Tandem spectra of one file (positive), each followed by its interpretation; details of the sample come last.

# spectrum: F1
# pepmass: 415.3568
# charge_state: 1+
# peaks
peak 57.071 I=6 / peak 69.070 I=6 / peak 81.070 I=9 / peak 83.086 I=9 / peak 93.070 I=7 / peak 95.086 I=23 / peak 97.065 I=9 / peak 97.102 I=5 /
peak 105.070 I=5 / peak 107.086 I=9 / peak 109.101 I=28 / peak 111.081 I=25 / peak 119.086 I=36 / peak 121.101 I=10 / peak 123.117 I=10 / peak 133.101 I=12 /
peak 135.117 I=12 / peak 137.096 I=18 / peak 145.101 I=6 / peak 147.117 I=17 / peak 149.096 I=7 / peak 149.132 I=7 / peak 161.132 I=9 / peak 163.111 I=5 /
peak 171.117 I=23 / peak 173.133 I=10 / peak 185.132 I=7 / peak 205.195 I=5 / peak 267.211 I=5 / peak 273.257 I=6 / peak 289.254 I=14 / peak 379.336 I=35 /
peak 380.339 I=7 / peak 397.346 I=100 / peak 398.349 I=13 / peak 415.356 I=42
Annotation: Ion C28H47O2+, likely [M+H]+ of C28H46O2; structure open. tR 527 s.
Annotated peaks: 415.356: precursor; 397.346: C28H45O+ (H2O lost); 379.336: C28H43+ (2 H2O lost); 289.254: C20H33O+; 273.257: C20H33+; 205.195: C15H25+; 185.132: C14H17+; 173.133: C13H17+; 171.117: C13H15+; 163.111: C11H15O+; 161.132: C12H17+; 149.132: C11H17+; 149.096: C10H13O+; 147.117: C11H15+; 145.101: C11H13+; 137.096: C9H13O+; 135.117: C10H15+; 133.101: C10H13+; 123.117: C9H15+; 121.101: C9H13+; 119.086: C9H11+; 111.081: C7H11O+; 109.101: C8H13+; 107.086: C8H11+; 105.070: C8H9+; 97.102: C7H13+; 97.065: C6H9O+; 95.086: C7H11+; 93.070: C7H9+; 83.086: C6H11+; 81.070: C6H9+; 69.070: C5H9+; 57.071: C4H9+

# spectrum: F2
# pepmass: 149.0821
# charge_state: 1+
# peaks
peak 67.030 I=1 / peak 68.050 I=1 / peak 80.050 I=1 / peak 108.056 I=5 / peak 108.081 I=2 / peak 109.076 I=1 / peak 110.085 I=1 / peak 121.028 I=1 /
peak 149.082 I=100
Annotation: The ion is C7H9N4+. tR 704 s.
Annotated peaks: 149.082: precursor; 109.076: C6H9N2+ (CN2 lost); 108.056: C5H6N3+ (C2H3N lost); 80.050: C5H6N+ (C2H3N3 lost); 68.050: C4H6N+ (C3H3N3 lost); 67.030: C3H3N2+ (C4H6N2 lost)

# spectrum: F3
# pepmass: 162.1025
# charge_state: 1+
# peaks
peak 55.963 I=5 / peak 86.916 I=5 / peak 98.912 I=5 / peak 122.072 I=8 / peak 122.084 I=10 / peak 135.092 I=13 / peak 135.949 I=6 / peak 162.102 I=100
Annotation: Ion C9H12N3+, likely [M+H]+ of C9H11N3; structure open. tR 704 s.
Annotated peaks: 162.102: precursor; 135.092: C8H11N2+ (HCN lost); 122.084: C7H10N2+•; 122.072: C6H8N3+ (C3H4 lost)
Structure candidates for C9H11N3 [M+H]+, most likely first: 0.22 2-[(4,6-dimethyl-2-pyridinyl)amino]acetonitrile, Cc1cc(C)nc(NCC#N)c1; 0.03 2-(5-amino-2-methylanilino)acetonitrile, Cc1ccc(N)cc1NCC#N; 0.75 none of these

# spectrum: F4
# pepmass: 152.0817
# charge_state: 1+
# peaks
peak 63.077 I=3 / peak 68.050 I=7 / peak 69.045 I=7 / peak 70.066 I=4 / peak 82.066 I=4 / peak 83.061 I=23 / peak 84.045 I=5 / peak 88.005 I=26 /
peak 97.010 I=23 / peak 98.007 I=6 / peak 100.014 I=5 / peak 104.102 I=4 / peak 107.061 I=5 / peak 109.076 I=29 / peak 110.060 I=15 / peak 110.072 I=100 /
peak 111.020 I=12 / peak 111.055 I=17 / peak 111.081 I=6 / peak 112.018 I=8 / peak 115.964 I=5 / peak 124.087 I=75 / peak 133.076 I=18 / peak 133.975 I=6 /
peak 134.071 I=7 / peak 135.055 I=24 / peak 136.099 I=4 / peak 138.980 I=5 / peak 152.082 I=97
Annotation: The ion is C7H10N3O+. tR 705 s.
Annotated peaks: 152.082: precursor; 135.055: C7H7N2O+ (NH3 lost); 134.071: C7H8N3+ (H2O lost); 124.087: C6H10N3+ (CO lost); 111.055: C5H7N2O+ (C2H3N lost); 110.072: C5H8N3+ (C2H2O lost); 110.060: C6H8NO+ (CH2N2 lost); 109.076: C6H9N2+ (HNCO lost); 107.061: C6H7N2+ (CH3NO lost); 84.045: C4H6NO+ (C3H4N2 lost); 83.061: C4H7N2+ (C3H3NO lost); 82.066: C5H8N+ (C2H2N2O lost); 70.066: C4H8N+ (C3H2N2O lost); 69.045: C3H5N2+ (C4H5NO lost); 68.050: C4H6N+ (C3H4N2O lost)

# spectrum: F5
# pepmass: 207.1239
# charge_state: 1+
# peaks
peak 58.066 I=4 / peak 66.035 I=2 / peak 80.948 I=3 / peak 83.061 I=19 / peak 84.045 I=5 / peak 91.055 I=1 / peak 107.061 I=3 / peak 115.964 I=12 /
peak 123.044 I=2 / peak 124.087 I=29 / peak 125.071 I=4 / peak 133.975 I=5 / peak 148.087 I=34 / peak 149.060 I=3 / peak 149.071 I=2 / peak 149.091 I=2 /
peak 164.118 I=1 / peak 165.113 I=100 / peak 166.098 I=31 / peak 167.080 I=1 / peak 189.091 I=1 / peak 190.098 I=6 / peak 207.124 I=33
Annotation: The ion is C10H15N4O+. tR 706 s.
Annotated peaks: 207.124: precursor; 190.098: C10H12N3O+ (NH3 lost); 166.098: C8H12N3O+ (C2H3N lost); 165.113: C8H13N4+ (C2H2O lost); 148.087: C8H10N3+ (C2H5NO lost); 124.087: C6H10N3+ (C4H5NO lost); 84.045: C4H6NO+; 83.061: C4H7N2+

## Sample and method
Sample origin: Rattus norvegicus
MS platform: Q Exactive
Study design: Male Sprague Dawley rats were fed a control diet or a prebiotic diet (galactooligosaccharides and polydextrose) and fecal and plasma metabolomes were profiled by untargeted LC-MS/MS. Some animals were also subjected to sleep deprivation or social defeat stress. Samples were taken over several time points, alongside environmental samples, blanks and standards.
Sleep: sleep deprivation
Method: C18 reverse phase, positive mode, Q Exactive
Treatment: control diet
Extract: methanol-water methanol-water (1:1)
Latitude and longitude as deposited: 42.06 N, 87.67 W
Time: time point 4
Strain: Sprague Dawley
Material: feces
Title: ONR Primary - Stool and Plasma
MassIVE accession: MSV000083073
